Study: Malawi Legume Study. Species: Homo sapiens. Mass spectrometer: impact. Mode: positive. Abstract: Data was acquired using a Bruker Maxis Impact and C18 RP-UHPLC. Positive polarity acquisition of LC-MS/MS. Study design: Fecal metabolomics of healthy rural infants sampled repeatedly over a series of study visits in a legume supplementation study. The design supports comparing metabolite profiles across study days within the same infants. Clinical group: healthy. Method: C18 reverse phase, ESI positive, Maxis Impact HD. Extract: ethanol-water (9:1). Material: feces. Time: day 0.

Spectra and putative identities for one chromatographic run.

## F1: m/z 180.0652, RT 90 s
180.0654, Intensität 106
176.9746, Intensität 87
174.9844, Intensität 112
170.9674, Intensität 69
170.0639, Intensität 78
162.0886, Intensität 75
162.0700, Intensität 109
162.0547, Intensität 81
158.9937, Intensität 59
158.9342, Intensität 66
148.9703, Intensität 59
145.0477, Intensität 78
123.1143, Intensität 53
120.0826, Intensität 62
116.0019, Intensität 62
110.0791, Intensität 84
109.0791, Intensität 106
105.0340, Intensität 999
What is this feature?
Peaks explained: 162.0547 C9H8NO2+, 105.0340 C7H5O+. The ion is C9H10NO3+. Estimated probability 0.94.

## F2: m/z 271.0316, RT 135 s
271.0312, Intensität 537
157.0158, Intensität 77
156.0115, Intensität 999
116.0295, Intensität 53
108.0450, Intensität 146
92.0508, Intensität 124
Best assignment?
Main product ions: 156.0115 C6H6NO2S+, 108.0450 C6H6NO+, 92.0508 C6H6N+. C9H10N4O2S2, seen as [M+H]+. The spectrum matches sulfamethizole, c1cc(S(=O)(=O)Nc2nnc(C)s2)ccc1N (MSI level 2). Class: Benzene and substituted derivatives.

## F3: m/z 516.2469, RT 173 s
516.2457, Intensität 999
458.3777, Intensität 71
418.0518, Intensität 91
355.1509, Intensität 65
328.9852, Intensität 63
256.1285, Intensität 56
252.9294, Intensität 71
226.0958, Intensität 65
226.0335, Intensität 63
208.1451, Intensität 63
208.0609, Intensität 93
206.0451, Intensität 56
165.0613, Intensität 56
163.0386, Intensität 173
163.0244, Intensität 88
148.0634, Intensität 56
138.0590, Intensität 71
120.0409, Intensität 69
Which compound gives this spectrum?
C28H35N3NaO5+; most likely C28H35N3O5 as [M+Na]+. No structure assigned. This ion alone may not settle the call. Estimated probability 0.91.

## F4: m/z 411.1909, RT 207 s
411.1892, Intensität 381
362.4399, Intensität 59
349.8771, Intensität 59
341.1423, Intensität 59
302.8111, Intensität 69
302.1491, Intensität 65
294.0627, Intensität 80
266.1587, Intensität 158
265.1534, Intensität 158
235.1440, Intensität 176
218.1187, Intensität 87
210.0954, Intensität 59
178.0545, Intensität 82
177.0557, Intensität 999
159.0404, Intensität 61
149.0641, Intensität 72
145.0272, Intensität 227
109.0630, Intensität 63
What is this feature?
Fragments: 235.1440 C13H19N2O2+, 177.0557 C10H9O3+. C23H27N2O5+; most likely C23H26N2O5 as [M+H]+. No structure assigned. Likely class: Cinnamic acids and derivatives. Estimated probability 0.98.
Possible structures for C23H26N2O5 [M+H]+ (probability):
  COc1cc(C=CC(=O)NCCCCNC(=O)C=Cc2ccc(O)cc2)ccc1O, p=0.39
  Coumaroyl feruloylputrescine, COc1cc(C=CC(=O)N(CCCCN)C(=O)C=Cc2ccc(O)cc2)ccc1O, p=0.03
  not listed, p=0.58

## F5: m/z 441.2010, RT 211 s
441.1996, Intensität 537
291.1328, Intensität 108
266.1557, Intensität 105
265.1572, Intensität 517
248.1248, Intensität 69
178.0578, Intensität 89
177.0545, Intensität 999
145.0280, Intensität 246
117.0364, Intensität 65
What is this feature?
Marker ions: 177.0545 feruloyl acylium. [M+H]+ of C24H28N2O6. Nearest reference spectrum Diferuloyl putrescine, c1cc(O)c(OC)cc1C=CC(=O)NCCCCNC(=O)C=Cc1ccc(O)c(OC)c1; the fit is partial, so an isomer is as likely. Compound class: Phenols.

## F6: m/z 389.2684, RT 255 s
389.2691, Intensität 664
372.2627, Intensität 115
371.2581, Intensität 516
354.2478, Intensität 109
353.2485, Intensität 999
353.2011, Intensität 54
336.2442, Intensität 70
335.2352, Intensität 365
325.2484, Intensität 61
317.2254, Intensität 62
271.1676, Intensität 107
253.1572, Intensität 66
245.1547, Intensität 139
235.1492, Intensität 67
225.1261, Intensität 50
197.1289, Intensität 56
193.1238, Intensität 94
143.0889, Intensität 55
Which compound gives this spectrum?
Fragment formulas: 371.2581 C24H35O3+, 353.2485 C24H33O2+, 335.2352 C24H31O+, 271.1676 C18H23O2+, 245.1547 C16H21O2+, 193.1238 C12H17O2+. The ion is C24H37O4+. Likely class: Steroids and steroid derivatives. Estimated probability 1.00.

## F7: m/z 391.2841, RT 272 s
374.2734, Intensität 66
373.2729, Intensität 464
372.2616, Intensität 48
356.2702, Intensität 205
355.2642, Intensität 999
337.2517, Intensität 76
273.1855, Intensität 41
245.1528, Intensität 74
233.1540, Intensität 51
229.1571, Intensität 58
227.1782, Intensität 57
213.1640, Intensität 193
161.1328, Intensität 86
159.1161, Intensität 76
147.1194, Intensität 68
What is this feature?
Peaks explained: 373.2729 C24H37O3+, 355.2642 C24H35O2+. The ion is C24H39O4+. Likely class: Steroids and steroid derivatives. Estimated probability 1.00.

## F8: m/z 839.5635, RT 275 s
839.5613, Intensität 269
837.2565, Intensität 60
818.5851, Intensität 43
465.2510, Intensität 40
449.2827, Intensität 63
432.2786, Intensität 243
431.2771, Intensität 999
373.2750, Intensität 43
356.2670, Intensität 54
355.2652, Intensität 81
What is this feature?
Main product ions: 465.2510 C25H37O8+, 373.2750 C24H37O3+, 355.2652 C24H35O2+. The ion is C48H80NaO10+. Likely class: Steroids and steroid derivatives. Estimated probability 1.00.
